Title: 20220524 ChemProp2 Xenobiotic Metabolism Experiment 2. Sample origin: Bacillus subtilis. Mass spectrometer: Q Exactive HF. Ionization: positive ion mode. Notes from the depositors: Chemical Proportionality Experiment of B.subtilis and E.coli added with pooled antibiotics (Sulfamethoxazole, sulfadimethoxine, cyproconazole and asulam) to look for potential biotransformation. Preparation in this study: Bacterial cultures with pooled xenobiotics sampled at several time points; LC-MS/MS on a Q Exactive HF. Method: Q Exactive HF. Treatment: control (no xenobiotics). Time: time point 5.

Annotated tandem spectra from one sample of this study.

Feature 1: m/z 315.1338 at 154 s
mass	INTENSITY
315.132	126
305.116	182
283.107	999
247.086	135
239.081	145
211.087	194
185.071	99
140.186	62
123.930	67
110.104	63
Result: Ion C17H19N2O4+, likely [M+H]+ of C17H18N2O4; structure open. Class: Harmala alkaloids. Confidence 0.96.
Peak assignments: m/z 185.071 C11H9N2O+ | m/z 211.087 C13H11N2O+ | m/z 239.081 C14H11N2O2+ (loss of C3H8O2) | m/z 247.086 C16H11N2O+ (loss of CH8O3) | m/z 283.107 C16H15N2O3+ (loss of CH4O) | m/z 315.132 precursor
Candidates for C17H18N2O4 [M+H]+, with the chance of each: COC(CC(=O)c1nccc2c1[nH]c1ccccc12)C(O)CO (in silico), p=0.18 | other, p=0.82

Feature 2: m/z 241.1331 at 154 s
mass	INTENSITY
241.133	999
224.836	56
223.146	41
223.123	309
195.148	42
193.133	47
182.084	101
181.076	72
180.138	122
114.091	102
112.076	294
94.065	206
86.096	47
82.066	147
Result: Ion C15H17N2O+, likely [M+H]+ of C15H16N2O; structure open. Confidence 0.85.
Peak assignments: m/z 82.066 C5H8N+ | m/z 86.096 C5H12N+ | m/z 94.065 C6H8N+ | m/z 112.076 C6H10NO+ | m/z 114.091 C6H12NO+ | m/z 181.076 C12H9N2+ (loss of C3H8O) | m/z 182.084 C12H10N2+• | m/z 223.123 C15H15N2+ (loss of H2O) | m/z 241.133 precursor
Candidates for C15H16N2O [M+H]+, with the chance of each: 4-(9H-pyrido[3,4-b]indol-1-yl)butan-1-ol, OCCCCc1nccc2c1[nH]c1ccccc12, p=0.22 | CC(O)CCc1nccc2c1[nH]c1ccccc12 (in silico), p=0.03 | 2-methyl-3-(9H-pyrido[3,4-b]indol-1-yl)propan-1-ol, CC(CO)Cc1nccc2c1[nH]c1ccccc12, p=0.03 | other, p=0.72

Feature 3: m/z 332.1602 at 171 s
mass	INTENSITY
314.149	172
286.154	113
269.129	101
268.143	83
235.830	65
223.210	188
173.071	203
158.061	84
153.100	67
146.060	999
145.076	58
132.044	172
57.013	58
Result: Ion C17H22N3O4+, likely [M+H]+ of C17H21N3O4; structure open. Confidence 0.95.
Peak assignments: m/z 132.044 C8H6NO+ | m/z 145.076 C9H9N2+ | m/z 146.060 C9H8NO+ | m/z 158.061 C10H8NO+ | m/z 173.071 C10H9N2O+ | m/z 269.129 C16H17N2O2+ (loss of CH5NO2)
Candidates for C17H21N3O4 [M+H]+, with the chance of each: CC(C)CC1NC(=O)C2CC3(O)c4ccccc4NC3ON2C1=O (in silico), p=0.06 | CC(C)CC1NC(=O)C2(O)CC3(O)c4ccccc4NC3N2C1=O (in silico), p=0.05 | other, p=0.89

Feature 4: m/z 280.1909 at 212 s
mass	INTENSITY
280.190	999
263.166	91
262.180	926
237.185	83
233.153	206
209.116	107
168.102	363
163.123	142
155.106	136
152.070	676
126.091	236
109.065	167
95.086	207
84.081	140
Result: Ion C16H26NO3+, likely [M+H]+ of C16H25NO3; structure open. Confidence 0.95.
Peak assignments: m/z 84.081 C5H10N+ | m/z 95.086 C7H11+ | m/z 109.065 C7H9O+ | m/z 126.091 C7H12NO+ | m/z 152.070 C8H10NO2+ | m/z 155.106 C9H15O2+ | m/z 168.102 C9H14NO2+ | m/z 233.153 C15H21O2+ (loss of CH5NO) | m/z 237.185 C15H25O2+ (loss of HNCO) | m/z 262.180 C16H24NO2+ (loss of H2O) | m/z 280.190 precursor

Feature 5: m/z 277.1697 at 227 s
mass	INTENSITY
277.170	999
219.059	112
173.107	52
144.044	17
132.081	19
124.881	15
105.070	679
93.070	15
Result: Ion formula C19H21N2+; adduct and structure open. Confidence 0.99.
Peak assignments: m/z 105.070 C8H9+ | m/z 173.107 C11H13N2+ | m/z 277.170 precursor

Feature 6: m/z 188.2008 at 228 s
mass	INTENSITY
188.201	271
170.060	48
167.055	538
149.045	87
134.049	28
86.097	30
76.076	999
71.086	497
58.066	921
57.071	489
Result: Ion C11H26NO+, likely [M+H]+ of C11H25NO; structure open. Confidence 0.99.
Peak assignments: m/z 57.071 C4H9+ | m/z 58.066 C3H8N+ | m/z 71.086 C5H11+ | m/z 76.076 C3H10NO+ | m/z 188.201 precursor
Candidates for C11H25NO [M+H]+, with the chance of each: CCCCC(CC)COCCCN, p=0.26 | 3-(octan-3-ylamino)propan-1-ol, CCCCCC(CC)NCCCO, p=0.12 | CCCCCC(CC)NCC(C)O (in silico), p=0.09 | other, p=0.53

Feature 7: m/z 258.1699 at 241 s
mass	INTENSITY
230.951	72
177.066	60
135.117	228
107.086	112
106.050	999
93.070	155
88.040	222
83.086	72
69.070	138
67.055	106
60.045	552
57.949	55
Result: Ion formula C13H24NO4+; adduct and structure open. Confidence 1.00.
Peak assignments: m/z 60.045 C2H6NO+ | m/z 67.055 C5H7+ | m/z 69.070 C5H9+ | m/z 83.086 C6H11+ | m/z 88.040 C3H6NO2+ | m/z 93.070 C7H9+ | m/z 106.050 C3H8NO3+ | m/z 107.086 C8H11+ | m/z 135.117 C10H15+

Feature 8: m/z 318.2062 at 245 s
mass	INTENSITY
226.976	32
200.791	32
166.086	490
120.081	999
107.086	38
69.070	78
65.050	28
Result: Ion formula C19H28NO3+; adduct and structure open. Class: Carboxylic acids and derivatives. Confidence 1.00.
Peak assignments: m/z 69.070 C5H9+ | m/z 120.081 C8H10N+ | m/z 166.086 C9H12NO2+

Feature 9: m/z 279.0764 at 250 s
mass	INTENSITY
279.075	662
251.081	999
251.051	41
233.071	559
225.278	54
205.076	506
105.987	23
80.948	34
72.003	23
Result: Ion C16H11N2O3+, likely [M+H]+ of C16H10N2O3; structure open. Confidence 0.98.
Peak assignments: m/z 205.076 C14H9N2+ (loss of C2H2O3) | m/z 233.071 C15H9N2O+ (loss of CH2O2) | m/z 251.081 C15H11N2O2+ (loss of CO) | m/z 279.075 precursor
Candidates for C16H10N2O3 [M+H]+, with the chance of each: 1-(furan-3-yl)-9H-pyrido[3,4-b]indole-3-carboxylic acid, O=C(O)c1cc2c([nH]c3ccccc32)c(-c2ccoc2)n1, p=0.24 | Dehydroxymethylflazine, O=C(O)c1cc2c([nH]c3ccccc32)c(-c2ccco2)n1, p=0.23 | O=C(O)C(=O)c1c[nH]c2c1ccc1c3ccccc3[nH]c12, p=0.04 | 11-oxo-5,10-dihydroindolo[3,2-b]quinoline-9-carboxylic acid, O=C(O)c1cccc2c1[nH]c1c(=O)c3ccccc3[nH]c12, p=0.03 | other, p=0.46

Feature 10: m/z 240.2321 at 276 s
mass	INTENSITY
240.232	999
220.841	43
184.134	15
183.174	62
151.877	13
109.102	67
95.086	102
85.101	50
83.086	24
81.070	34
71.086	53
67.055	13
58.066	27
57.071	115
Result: Ion formula C15H30NO+; adduct and structure open. Confidence 1.00.
Peak assignments: m/z 57.071 C4H9+ | m/z 58.066 C3H8N+ | m/z 67.055 C5H7+ | m/z 71.086 C5H11+ | m/z 81.070 C6H9+ | m/z 83.086 C6H11+ | m/z 85.101 C6H13+ | m/z 95.086 C7H11+ | m/z 109.102 C8H13+ | m/z 183.174 C12H23O+ (loss of C3H7N) | m/z 240.232 precursor
Candidates for C15H31NO2 [M+H-H2O]+, with the chance of each: Lauric isopropanolamide, CCCCCCCCCCCC(=O)NCC(C)O, p=0.15 | N-(3-hydroxypropyl)dodecanamide, CCCCCCCCCCCC(=O)NCCCO, p=0.08 | other, p=0.77

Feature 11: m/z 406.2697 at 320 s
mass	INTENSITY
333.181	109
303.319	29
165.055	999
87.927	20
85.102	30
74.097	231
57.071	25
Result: Ion formula probably C22H36N3O4+. Confidence 0.64.
Peak assignments: m/z 74.097 C4H12N+ | m/z 165.055 C9H9O3+ | m/z 333.181 C18H25N2O4+ (loss of C4H11N)

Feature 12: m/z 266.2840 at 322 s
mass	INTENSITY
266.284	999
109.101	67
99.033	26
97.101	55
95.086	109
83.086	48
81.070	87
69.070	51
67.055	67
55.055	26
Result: Ion formula C18H36N+; adduct and structure open. Confidence 1.00.
Peak assignments: m/z 55.055 C4H7+ | m/z 67.055 C5H7+ | m/z 69.070 C5H9+ | m/z 81.070 C6H9+ | m/z 83.086 C6H11+ | m/z 95.086 C7H11+ | m/z 97.101 C7H13+ | m/z 109.101 C8H13+ | m/z 266.284 precursor

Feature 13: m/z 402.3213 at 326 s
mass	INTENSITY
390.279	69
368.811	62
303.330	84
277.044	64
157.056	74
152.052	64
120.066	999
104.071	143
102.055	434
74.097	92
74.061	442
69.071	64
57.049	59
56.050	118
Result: Ion C22H44NO5+, likely [M+H]+ of C22H43NO5; structure open. Class: Carboxylic acids and derivatives. Confidence 0.94.
Peak assignments: m/z 56.050 C3H6N+ | m/z 69.071 C5H9+ | m/z 74.061 C3H8NO+ | m/z 74.097 C4H12N+ | m/z 102.055 C4H8NO2+ | m/z 104.071 C4H10NO2+ | m/z 120.066 C4H10NO3+
Candidates for C22H43NO5 [M+H]+, with the chance of each: CCCCCCC(O)CCCCCCCCCCC(=O)NC(C(=O)O)C(C)O (in silico), p=0.17 | CCCCCCC(O)CCCCCCCCCCC(=O)NC(CCO)C(=O)O (in silico), p=0.03 | other, p=0.80

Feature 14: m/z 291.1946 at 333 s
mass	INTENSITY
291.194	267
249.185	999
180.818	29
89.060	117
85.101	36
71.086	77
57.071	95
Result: Ion formula C18H27O3+; adduct and structure open. Confidence 0.98.
Peak assignments: m/z 57.071 C4H9+ | m/z 71.086 C5H11+ | m/z 249.185 C16H25O2+ (loss of C2H2O) | m/z 291.194 precursor

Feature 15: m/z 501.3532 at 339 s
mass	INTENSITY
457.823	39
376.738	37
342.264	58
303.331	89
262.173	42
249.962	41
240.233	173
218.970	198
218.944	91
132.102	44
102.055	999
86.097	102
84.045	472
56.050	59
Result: Ion C26H49N2O7+, likely [M+H]+ of C26H48N2O7; structure open. Class: Carboxylic acids and derivatives. Confidence 0.95.
Peak assignments: m/z 56.050 C3H6N+ | m/z 84.045 C4H6NO+ | m/z 86.097 C5H12N+ | m/z 102.055 C4H8NO2+ | m/z 132.102 C6H14NO2+ | m/z 240.233 C15H30NO+ | m/z 342.264 C19H36NO4+

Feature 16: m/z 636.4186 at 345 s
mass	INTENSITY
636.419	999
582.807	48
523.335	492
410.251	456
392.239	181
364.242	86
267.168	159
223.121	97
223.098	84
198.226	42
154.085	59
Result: Ion C32H59N3NaO8+, likely [M+Na]+ of C32H59N3O8; structure open. Confidence 0.97.
Peak assignments: m/z 154.085 C6H13NNaO2+ | m/z 267.168 C12H24N2NaO3+ | m/z 392.239 C17H34N3O7+ | m/z 523.335 C26H48N2NaO7+ | m/z 636.419 precursor

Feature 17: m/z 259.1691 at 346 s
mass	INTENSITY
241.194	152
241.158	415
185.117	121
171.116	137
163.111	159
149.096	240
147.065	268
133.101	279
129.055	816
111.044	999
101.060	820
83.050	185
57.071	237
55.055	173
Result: Ion formula C17H23O2+; adduct and structure open. Confidence 0.99.
Peak assignments: m/z 55.055 C4H7+ | m/z 57.071 C4H9+ | m/z 83.050 C5H7O+ | m/z 101.060 C5H9O2+ | m/z 111.044 C6H7O2+ | m/z 133.101 C10H13+ | m/z 149.096 C10H13O+ | m/z 163.111 C11H15O+ (loss of C6H8O) | m/z 171.116 C13H15+ (loss of C4H8O2) | m/z 241.158 C17H21O+ (loss of H2O)
Candidates for C17H22O2 [M+H]+, with the chance of each: Cicutoxin, CCCC(O)C=CC=CC=CC#CC#CCCCO, p=0.07 | other, p=0.93

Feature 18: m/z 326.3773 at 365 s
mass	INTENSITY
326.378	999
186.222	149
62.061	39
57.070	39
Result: Ion formula C22H48N+; adduct and structure open. Class: Organonitrogen compounds. Confidence 0.92.
Peak assignments: m/z 57.070 C4H9+ | m/z 186.222 C12H28N+ | m/z 326.378 precursor
Candidates for C22H48N [M]+, with the chance of each: Didecyl-dimethylammonium, CCCCCCCCCC[N+](C)(C)CCCCCCCCCC, p=0.47 | other, p=0.53

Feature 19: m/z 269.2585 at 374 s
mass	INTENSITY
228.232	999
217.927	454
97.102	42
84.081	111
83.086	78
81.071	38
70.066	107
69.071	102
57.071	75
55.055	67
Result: Ion formula C16H33N2O+; adduct and structure open. Confidence 0.99.
Peak assignments: m/z 55.055 C4H7+ | m/z 57.071 C4H9+ | m/z 69.071 C5H9+ | m/z 70.066 C4H8N+ | m/z 83.086 C6H11+ | m/z 84.081 C5H10N+ | m/z 97.102 C7H13+ | m/z 228.232 C14H30NO+ (loss of C2H3N)

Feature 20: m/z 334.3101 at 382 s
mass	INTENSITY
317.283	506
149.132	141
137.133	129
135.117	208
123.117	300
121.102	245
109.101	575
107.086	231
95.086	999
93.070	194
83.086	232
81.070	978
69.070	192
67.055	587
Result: Ion formula C22H40NO+; adduct and structure open. Class: Fatty Acyls. Confidence 1.00.
Peak assignments: m/z 67.055 C5H7+ | m/z 69.070 C5H9+ | m/z 81.070 C6H9+ | m/z 83.086 C6H11+ | m/z 93.070 C7H9+ | m/z 95.086 C7H11+ | m/z 107.086 C8H11+ | m/z 109.101 C8H13+ | m/z 121.102 C9H13+ | m/z 123.117 C9H15+ | m/z 135.117 C10H15+ | m/z 137.133 C10H17+ | m/z 149.132 C11H17+
